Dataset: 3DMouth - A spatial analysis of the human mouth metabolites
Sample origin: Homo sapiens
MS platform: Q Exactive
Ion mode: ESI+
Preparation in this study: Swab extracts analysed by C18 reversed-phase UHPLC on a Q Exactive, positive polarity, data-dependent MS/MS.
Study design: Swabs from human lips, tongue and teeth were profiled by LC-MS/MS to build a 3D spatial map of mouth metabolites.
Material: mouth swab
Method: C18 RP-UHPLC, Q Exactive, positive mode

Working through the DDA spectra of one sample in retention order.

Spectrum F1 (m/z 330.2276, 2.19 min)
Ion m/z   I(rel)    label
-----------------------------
76.0764   81        C3H10NO+
81.0713   72        C6H9+
84.0822   67        C5H10N+
115.0404  44        C5H7O3+
116.1073  999       C6H14NO+
117.1121  78
123.1170  261       C9H15+
142.1242  48
330.2274  445       C17H32NO5+ (precursor)
Best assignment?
C17H32NO5+; most likely C17H31NO5 as [M+H]+. No structure assigned. Class: Fatty Acyls. Confidence 0.95.
Chance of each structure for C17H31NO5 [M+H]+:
- 0.09 COCCN1C(C)(C)CC(OC(=O)CCCC(=O)O)CC1(C)C (in silico)
- 0.06 COCCN1C(C)(C)CC(OC(=O)CCC(=O)OC)CC1(C)C (in silico)
- 0.85 something else

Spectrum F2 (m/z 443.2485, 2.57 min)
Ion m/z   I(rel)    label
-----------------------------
87.0446   244       C4H7O2+
89.0602   999       C4H9O2+
99.0452   75        C5H7O2+
103.0393  332       C4H7O3+
103.0758  618       C5H11O2+
113.0607  69        C6H9O2+
117.0549  239       C5H9O3+
123.0934  92
131.0721  100
133.0876  560
134.0901  49
147.1018  154       C7H15O3+
161.0829  95
177.1143  120
Annotation?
C19H39O11+; most likely C19H38O11 as [M+H]+. No structure assigned. Confidence 0.90.
Chance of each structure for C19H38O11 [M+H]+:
- 0.18 O=C(O)CCOCCOCCOCCOCCOCCOCCOCCOCCO
- 0.04 COC(=O)COCCOCCOCCOCCOCCOCCOCCOCCO
- 0.78 something else

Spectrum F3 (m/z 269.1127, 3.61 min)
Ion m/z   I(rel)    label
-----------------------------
121.0763  46        C7H9N2+
147.0552  98        C8H7N2O+
149.0710  51        C8H9N2O+
175.0502  428       C9H7N2O2+ (loss of C3H10O3)
176.0537  52
193.0608  999       C9H9N2O3+ (loss of C3H8O2)
194.0642  118
211.0712  44        C9H11N2O4+ (loss of C3H6O)
Annotation?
Ion formula C12H17N2O5+; adduct and structure open. Another ion of the same compound would help confirm this. Confidence 0.97.

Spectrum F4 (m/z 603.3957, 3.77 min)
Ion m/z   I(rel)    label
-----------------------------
87.0446   81        C4H7O2+
87.0810   234       C5H11O+
89.0602   779       C4H9O2+
90.0635   30
103.0758  999       C5H11O2+
104.0791  57
117.0912  130       C6H13O2+
131.1067  280       C7H15O2+
133.0860  163
147.1015  285       C7H15O3+
175.1328  72        C9H19O3+
177.1120  47        C8H17O4+
Which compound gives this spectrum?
Tentative composition C28H59O13+. Confidence 0.79.

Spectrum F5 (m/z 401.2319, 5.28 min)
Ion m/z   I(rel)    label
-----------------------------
121.1014  185       C9H13+
133.1028  168
147.1167  253       C11H15+
155.0702  191
159.1167  177       C12H15+
173.1324  254       C13H17+
281.2260  387       C21H29+
291.2103  163       C22H27+
309.2210  363       C22H29O+ (loss of C2H4O4)
327.2316  999       C22H31O2+ (loss of C2H2O3)
328.2350  328
337.2161  344       C23H29O2+ (loss of CH2O2 + H2O)
355.2265  714       C23H31O3+ (loss of CH2O2)
356.2302  232
What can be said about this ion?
Ion formula C24H33O5+; adduct and structure open. Confidence 1.00.
Chance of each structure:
- 0.10 CC(C)C1=CC23CCC4C(C)(C(=O)O)CCCC4(C)C2CC1C1C(=O)OC(=O)C13 as [M+H]+
- 0.09 CC(C)C1=CC23CCC4C(C)(C(=O)O)CCCC4(C)C2CC1C(C(=O)O)C3C(=O)O as [M+H-H2O]+
- 0.81 something else
